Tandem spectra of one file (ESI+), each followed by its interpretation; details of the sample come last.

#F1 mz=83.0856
major (over 10%): 55.0540 [C4H7+ (loss of C2H4)],41.0394 [C3H5+ (loss of C3H6)],42.0335,68.0368,54.9474,43.0559,43.0439
minor (up to 10%): 43.0695
Best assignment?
Composition C6H11+; not identified further.

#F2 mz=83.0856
major (over 10%): 55.0545 [C4H7+ (loss of C2H4)],41.0387 [C3H5+ (loss of C3H6)],42.0355,53.9395,43.0544 [C3H7+ (loss of C3H4)]
minor (up to 10%): 55.0818
Which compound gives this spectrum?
Composition C6H11+; not identified further.

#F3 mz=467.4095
major (over 10%): 467.4056 [precursor],57.0705 [C4H9+],71.0861 [C5H11+],109.1011 [C8H13+],85.1022 [C6H13+],95.0862 [C7H11+],155.1424 [C10H19O+],211.2062 [C14H27O+],43.0543 [C3H7+]
minor (up to 10%): 97.1023 [C7H13+],64.9766,67.0537 [C5H7+],387.8311,235.0341,202.8746,330.9435,262.9267,225.1074,183.1740 [C12H23O+],125.1276,426.1455,363.7487,361.1150,448.8562,331.8414,155.1856,465.5284,385.3343,314.7876,151.1493,322.1490
Best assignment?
Best ion formula, uncertain: C29H55O4+.

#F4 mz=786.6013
major (over 10%): 184.0720 [C5H15NO4P+],786.5988 [precursor],86.0952 [C5H12N+]
minor (up to 10%): 74.0962 [C4H12N+],124.0860,104.1058 [C5H14NO+],456.8553,514.9968,768.6371
Which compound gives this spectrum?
phosphatidylcholine; PC 36:2; C44H84NO8P; [M+H]+.

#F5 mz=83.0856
major (over 10%): 41.0383 [C3H5+ (loss of C3H6)],55.0536 [C4H7+ (loss of C2H4)],54.0360,42.0334
minor (up to 10%): 54.9482,43.0552 [C3H7+ (loss of C3H4)],41.0642,55.0762
What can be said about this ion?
Composition C6H11+; not identified further.

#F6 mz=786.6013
major (over 10%): 184.0727 [C5H15NO4P+],786.5998 [precursor]
minor (up to 10%): 185.0769,264.2651,456.3120,361.2780,514.8856,123.0802,645.5474,651.1664,667.3290
Identity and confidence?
phosphatidylcholine; PC 36:2; C44H84NO8P; [M+H]+.

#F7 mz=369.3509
major (over 10%): 369.3505 [precursor],95.0853 [C7H11+],147.1163 [C11H15+],93.0690 [C7H9+],161.1297,81.0694 [C6H9+],109.1007 [C8H13+],135.1162 [C10H15+],175.1501,83.0857 [C6H11+],201.1624 [C15H21+],123.1156 [C9H15+],149.1343,163.1444,121.1001 [C9H13+],105.0699 [C8H9+],57.0711,107.0864 [C8H11+],215.1734,83.0479,73.0638,181.0683,74.0967,97.0985,69.0699 [C5H9+],131.0846 [C10H11+],241.1900,247.2404 [C18H31+],55.0537 [C4H7+],313.1085
minor (up to 10%): 271.2344,219.2061,133.1004 [C10H13+],231.2055,261.0910,177.1565
What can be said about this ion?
Composition C27H45+; not identified further.

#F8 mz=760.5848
major (over 10%): 184.0720 [C5H15NO4P+],760.5767 [precursor],683.5346 [C40H76O6P+ (loss of C2H7NO2)]
minor (up to 10%): 347.1560,46.0654 [C2H8N+],98.9830 [H4O4P+],222.0856,360.2523 [C22H34NO3+],312.8883,729.5583,758.9913,124.0833,311.2870,389.1663,684.5314,478.1750,184.1702,185.0698,684.9700,158.9623,682.2495
Which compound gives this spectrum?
PC 34:1, C42H82NO8P, [M+H]+; phosphatidylcholine by its class-specific fragments.

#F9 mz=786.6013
major (over 10%): 184.0730 [C5H15NO4P+],786.5981 [precursor],185.0760
minor (up to 10%): 125.0866,522.5201 [C34H68NO2+],74.0975 [C4H12N+],771.4341,589.6019,613.5493,615.5596,514.8895,281.2422,768.6529,446.2993
What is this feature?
Lipid: PC 36:2 (C44H84NO8P, [M+H]+). Only the total of carbons and double bonds is known.

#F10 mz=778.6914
major (over 10%): 507.4392 [C32H59O4+],479.4060 [C30H55O4+],493.4237 [C31H57O4+],535.4745 [C34H63O4+],589.5181 [C38H69O4+],481.4216 [C30H57O4+],575.4984 [C37H67O4+],520.4406,90.9758,95.0845 [C7H11+],57.0699 [C4H9+],491.4076 [C31H55O4+],482.4208 [C29H56NO4+],226.9492,480.3985,778.6949 [precursor],519.4411 [C33H59O4+],577.5284,149.1304,274.0899,422.8744,533.4460,494.4330,763.8729,562.4849 [C35H64NO4+],521.4564 [C33H61O4+],561.4855 [C36H65O4+],58.0712,534.4542 [C33H60NO4+],155.1460,84.1210,677.4037
minor (up to 10%): 145.0969,440.0389,711.2485,761.6539
Best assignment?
Composition C48H92NO6+; not identified further.

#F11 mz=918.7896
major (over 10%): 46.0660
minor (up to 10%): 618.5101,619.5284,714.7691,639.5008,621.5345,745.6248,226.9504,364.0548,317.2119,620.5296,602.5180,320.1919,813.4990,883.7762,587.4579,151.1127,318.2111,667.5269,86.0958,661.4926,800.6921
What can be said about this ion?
Unassigned.

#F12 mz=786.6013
major (over 10%): 184.0728 [C5H15NO4P+],786.6005 [precursor]
minor (up to 10%): 80.9742 [H2O3P+],185.0733,55.0556,529.4225,86.0956,385.2681,177.1106,364.9215
What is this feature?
[M+H]+ of PC 36:2, C44H84NO8P (rule-based lipid annotation).

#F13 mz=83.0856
major (over 10%): 55.0544 [C4H7+ (loss of C2H4)],43.0553 [C3H7+ (loss of C3H4)],54.9479,42.0344,53.9400,41.0397 [C3H5+ (loss of C3H6)]
minor (up to 10%): 53.0385 [C4H5+ (loss of C2H6)]
What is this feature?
Composition C6H11+; not identified further.

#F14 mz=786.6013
major (over 10%): 184.0719 [C5H15NO4P+],786.6005 [precursor]
minor (up to 10%): 185.0743,189.9699,748.4957,378.1493,639.6967,109.0975,341.3064,744.4567,71.0736,514.8942,661.7773
Identity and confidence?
[M+H]+ of PC 36:2, C44H84NO8P (rule-based lipid annotation).

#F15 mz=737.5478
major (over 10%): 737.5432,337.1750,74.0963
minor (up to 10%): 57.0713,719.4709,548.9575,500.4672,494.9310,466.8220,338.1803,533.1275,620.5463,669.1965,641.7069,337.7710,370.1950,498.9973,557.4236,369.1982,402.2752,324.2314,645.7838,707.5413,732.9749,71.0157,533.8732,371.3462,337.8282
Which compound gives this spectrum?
No annotation.

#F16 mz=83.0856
major (over 10%): 41.0393 [C3H5+ (loss of C3H6)],55.0549 [C4H7+ (loss of C2H4)],53.0383 [C4H5+ (loss of C2H6)],42.0343,67.0561
minor (up to 10%): 54.9453,41.0621
Annotation?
Composition C6H11+; not identified further.

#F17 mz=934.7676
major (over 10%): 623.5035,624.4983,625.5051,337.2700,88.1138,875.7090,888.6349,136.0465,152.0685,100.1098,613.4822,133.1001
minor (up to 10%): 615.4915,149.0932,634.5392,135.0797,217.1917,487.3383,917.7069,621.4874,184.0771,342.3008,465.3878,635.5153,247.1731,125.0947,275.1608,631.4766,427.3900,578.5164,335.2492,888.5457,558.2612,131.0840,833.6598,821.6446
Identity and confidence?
Unassigned.

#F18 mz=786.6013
major (over 10%): 184.0719 [C5H15NO4P+],786.5970 [precursor]
minor (up to 10%): 582.8731,100.1113 [C6H14N+],514.8909,44.0496,161.1302,603.5438,239.0452,308.2885,508.4496,562.8598,219.1358,88.1134,549.4764,727.4962,705.1760,442.1150,515.1308,765.5255
Annotation?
[M+H]+ of PC 36:2, C44H84NO8P (rule-based lipid annotation).

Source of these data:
Sample origin: Homo sapiens
Mass spectrometer: 6545 Q-TOF LC/MS
Project: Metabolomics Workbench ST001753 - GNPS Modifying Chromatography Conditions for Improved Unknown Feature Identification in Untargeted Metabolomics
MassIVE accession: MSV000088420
